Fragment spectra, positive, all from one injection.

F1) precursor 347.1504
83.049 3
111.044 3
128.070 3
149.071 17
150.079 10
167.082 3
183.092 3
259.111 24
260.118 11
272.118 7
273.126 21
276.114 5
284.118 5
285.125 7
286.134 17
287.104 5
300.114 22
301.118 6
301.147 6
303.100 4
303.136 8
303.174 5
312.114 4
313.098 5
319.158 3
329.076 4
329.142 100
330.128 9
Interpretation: No annotation. Elutes at 2.1 min.

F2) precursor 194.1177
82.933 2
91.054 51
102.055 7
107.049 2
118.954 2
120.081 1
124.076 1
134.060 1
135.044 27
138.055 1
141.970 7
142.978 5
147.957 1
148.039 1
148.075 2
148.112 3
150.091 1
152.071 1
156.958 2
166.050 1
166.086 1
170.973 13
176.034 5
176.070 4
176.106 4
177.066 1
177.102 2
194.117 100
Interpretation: Composition C11H16NO2+; not identified further. Elutes at 1.8 min.
Peaks: 194.117 = C11H16NO2+ precursor; 176.106 = C11H14NO+ (H2O lost); 148.112 = C10H14N+ (CH2O2 lost); 148.075 = C9H10NO+ (C2H6O lost); 135.044 = C8H7O2+ (C3H9N lost); 107.049 = C7H7O+ (C4H9NO lost); 102.055 = C4H8NO2+ (C7H8 lost); 91.054 = C7H7+
Ranked candidates for C11H16NO2 [M]+: benzyl-(carboxymethyl)-dimethylazanium, C[N+](C)(CC(=O)O)Cc1ccccc1: 6%; (4-carboxyphenyl)methyl-trimethylazanium, C[N+](C)(C)Cc1ccc(C(=O)O)cc1: 4%; not listed: 90%

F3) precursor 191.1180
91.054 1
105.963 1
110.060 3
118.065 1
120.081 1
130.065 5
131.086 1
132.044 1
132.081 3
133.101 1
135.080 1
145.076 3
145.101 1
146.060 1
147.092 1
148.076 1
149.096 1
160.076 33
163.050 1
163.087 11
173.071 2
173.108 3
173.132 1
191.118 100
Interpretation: Formula C11H14N2O, ion [M+H]+. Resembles alline (OC12CCN(C)C1Nc1ccccc12) but not peak for peak; possibly an isomer. Elutes at 2.0 min.
Peaks: 191.118 = C11H15N2O+ precursor; 173.108 = C11H13N2+ (H2O lost); 160.076 = C10H10NO+ (CH5N lost); 148.076 = C9H10NO+ (C2H5N lost); 132.081 = C9H10N+ (C2H5NO lost); 132.044 = C8H6NO+ (C3H9N lost); 130.065 = C9H8N+ (C2H7NO lost); 118.065 = C8H8N+ (C3H7NO lost)

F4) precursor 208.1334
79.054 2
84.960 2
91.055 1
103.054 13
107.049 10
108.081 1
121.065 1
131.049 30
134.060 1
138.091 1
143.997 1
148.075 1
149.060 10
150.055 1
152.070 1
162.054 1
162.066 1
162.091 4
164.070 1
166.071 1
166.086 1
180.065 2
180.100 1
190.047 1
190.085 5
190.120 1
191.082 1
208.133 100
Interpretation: Composition C12H18NO2+; not identified further. Elutes at 2.0 min.
Peaks: 208.133 = C12H18NO2+ precursor; 164.070 = C9H10NO2+ (C3H8 lost); 162.091 = C10H12NO+ (C2H6O lost); 149.060 = C9H9O2+ (C3H9N lost); 131.049 = C9H7O+ (C3H11NO lost); 107.049 = C7H7O+; 103.054 = C8H7+; 79.054 = C6H7+

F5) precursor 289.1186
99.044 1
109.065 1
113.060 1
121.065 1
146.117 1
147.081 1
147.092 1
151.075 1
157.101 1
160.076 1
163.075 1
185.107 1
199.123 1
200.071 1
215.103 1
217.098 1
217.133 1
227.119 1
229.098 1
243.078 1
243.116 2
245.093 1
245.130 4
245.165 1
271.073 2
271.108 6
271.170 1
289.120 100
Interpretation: Composition C15H17N2O4+; not identified further. Elutes at 2.0 min.
Peaks: 289.120 = C15H17N2O4+ precursor; 271.108 = C15H15N2O3+ (H2O lost); 229.098 = C13H13N2O2+ (C2H4O2 lost); 227.119 = C14H15N2O+ (CH2O3 lost); 217.133 = C13H17N2O+ (C2O3 lost); 200.071 = C12H10NO2+ (C3H7NO2 lost); 199.123 = C13H15N2+ (C2H2O4 lost); 185.107 = C12H13N2+; 163.075 = C10H11O2+; 160.076 = C10H10NO+; 157.101 = C12H13+; 151.075 = C9H11O2+; 147.092 = C9H11N2+; 147.081 = C10H11O+; 121.065 = C8H9O+; 113.060 = C6H9O2+; 109.065 = C7H9O+; 99.044 = C5H7O2+
Ranked candidates for C15H16N2O4 [M+H]+: Apaziquone, Cn1c(C=CCO)c(CO)c2c1C(=O)C=C(N1CC1)C2=O: 42%; not listed: 58%

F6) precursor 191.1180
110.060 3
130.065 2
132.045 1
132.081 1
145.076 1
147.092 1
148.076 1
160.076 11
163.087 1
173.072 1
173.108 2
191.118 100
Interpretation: C11H14N2O, [M+H]+: alline or an isomer (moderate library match). CN1CCC2(O)c3ccccc3NC12. Class: Organoheterocyclic compounds / Indoles and derivatives. Elutes at 1.9 min.
Peaks: 191.118 = C11H15N2O+ precursor; 173.108 = C11H13N2+ (H2O lost); 160.076 = C10H10NO+ (CH5N lost); 148.076 = C9H10NO+ (C2H5N lost); 132.081 = C9H10N+ (C2H5NO lost); 132.045 = C8H6NO+ (C3H9N lost); 130.065 = C9H8N+ (C2H7NO lost)

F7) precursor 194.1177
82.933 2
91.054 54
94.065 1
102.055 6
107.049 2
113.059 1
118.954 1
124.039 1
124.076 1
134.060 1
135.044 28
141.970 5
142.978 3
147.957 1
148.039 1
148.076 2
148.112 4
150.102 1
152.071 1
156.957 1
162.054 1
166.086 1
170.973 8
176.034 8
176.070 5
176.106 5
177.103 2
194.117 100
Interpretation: Composition C11H16NO2+; not identified further. Elutes at 2.0 min.
Peaks: 194.117 = C11H16NO2+ precursor; 176.106 = C11H14NO+ (H2O lost); 148.112 = C10H14N+ (CH2O2 lost); 148.076 = C9H10NO+ (C2H6O lost); 135.044 = C8H7O2+ (C3H9N lost); 107.049 = C7H7O+ (C4H9NO lost); 102.055 = C4H8NO2+ (C7H8 lost); 91.054 = C7H7+

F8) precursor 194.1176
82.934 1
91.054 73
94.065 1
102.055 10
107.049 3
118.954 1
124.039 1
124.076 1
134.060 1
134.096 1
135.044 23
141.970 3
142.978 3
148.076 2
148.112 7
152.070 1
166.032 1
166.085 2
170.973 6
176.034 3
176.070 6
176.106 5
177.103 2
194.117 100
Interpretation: Composition C11H16NO2+; not identified further. Elutes at 2.1 min.
Peaks: 194.117 = C11H16NO2+ precursor; 176.106 = C11H14NO+ (H2O lost); 148.112 = C10H14N+ (CH2O2 lost); 135.044 = C8H7O2+ (C3H9N lost); 102.055 = C4H8NO2+ (C7H8 lost); 91.054 = C7H7+

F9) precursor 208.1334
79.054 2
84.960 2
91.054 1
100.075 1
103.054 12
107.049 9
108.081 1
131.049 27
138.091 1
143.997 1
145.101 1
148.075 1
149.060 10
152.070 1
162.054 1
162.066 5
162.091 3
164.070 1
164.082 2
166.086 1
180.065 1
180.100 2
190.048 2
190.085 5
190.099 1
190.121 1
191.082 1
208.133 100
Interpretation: Composition C12H18NO2+; not identified further. Elutes at 2.1 min.
Peaks: 208.133 = C12H18NO2+ precursor; 162.091 = C10H12NO+ (C2H6O lost); 149.060 = C9H9O2+ (C3H9N lost); 131.049 = C9H7O+ (C3H11NO lost); 107.049 = C7H7O+; 103.054 = C8H7+; 79.054 = C6H7+

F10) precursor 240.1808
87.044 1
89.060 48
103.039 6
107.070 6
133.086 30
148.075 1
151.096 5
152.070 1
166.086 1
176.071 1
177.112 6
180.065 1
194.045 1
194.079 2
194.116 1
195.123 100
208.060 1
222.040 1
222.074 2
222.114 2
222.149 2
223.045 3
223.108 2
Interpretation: Ion C10H26NO5+, likely [M+NH4]+ of C10H22O5; structure open. Likely class: Organooxygen compounds. Elutes at 1.8 min.
Peaks: 195.123 = C8H19O5+ (C2H7N lost); 177.112 = C8H17O4+ (C2H9NO lost); 151.096 = C6H15O4+ (C4H11NO lost); 107.070 = C4H11O3+; 103.039 = C4H7O3+; 89.060 = C4H9O2+
Ranked candidates for C10H22O5 [M+NH4]+: 3,6,9,12-Tetraoxatetradecan-1-ol, CCOCCOCCOCCOCCO: 43%; not listed: 57%

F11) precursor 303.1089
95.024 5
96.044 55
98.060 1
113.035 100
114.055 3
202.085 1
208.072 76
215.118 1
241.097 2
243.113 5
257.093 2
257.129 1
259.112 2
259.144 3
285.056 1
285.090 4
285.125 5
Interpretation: Unknown. Elutes at 1.9 min.

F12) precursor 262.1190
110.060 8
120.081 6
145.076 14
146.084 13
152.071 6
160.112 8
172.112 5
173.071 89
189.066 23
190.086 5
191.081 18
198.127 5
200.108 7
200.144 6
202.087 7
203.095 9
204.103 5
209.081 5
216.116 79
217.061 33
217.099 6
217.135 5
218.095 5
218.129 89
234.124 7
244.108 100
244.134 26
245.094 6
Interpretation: Ion C13H16N3O3+, likely [M+H]+ of C13H15N3O3; structure open. Elutes at 2.0 min.
Peaks: 244.108 = C13H14N3O2+ (H2O lost); 234.124 = C12H16N3O2+ (CO lost); 218.129 = C12H16N3O+ (CO2 lost); 217.061 = C11H9N2O3+ (C2H7N lost); 204.103 = C12H14NO2+ (CH2N2O lost); 202.087 = C12H12NO2+ (CH4N2O lost); 191.081 = C10H11N2O2+ (C3H5NO lost); 190.086 = C11H12NO2+ (C2H4N2O lost); 189.066 = C10H9N2O2+ (C3H7NO lost); 173.071 = C10H9N2O+ (C3H7NO2 lost); 172.112 = C12H14N+ (CH2N2O3 lost); 160.112 = C11H14N+; 152.071 = C8H10NO2+; 146.084 = C9H10N2+•; 145.076 = C9H9N2+; 120.081 = C8H10N+; 110.060 = C6H8NO+

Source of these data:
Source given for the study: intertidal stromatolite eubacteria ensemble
Acquired on: Q Exactive
Material: pool water (dissolved organic matter)
Extract: methanol (100%)
Setting: stromatolite barrage pool
Site: S4
Method: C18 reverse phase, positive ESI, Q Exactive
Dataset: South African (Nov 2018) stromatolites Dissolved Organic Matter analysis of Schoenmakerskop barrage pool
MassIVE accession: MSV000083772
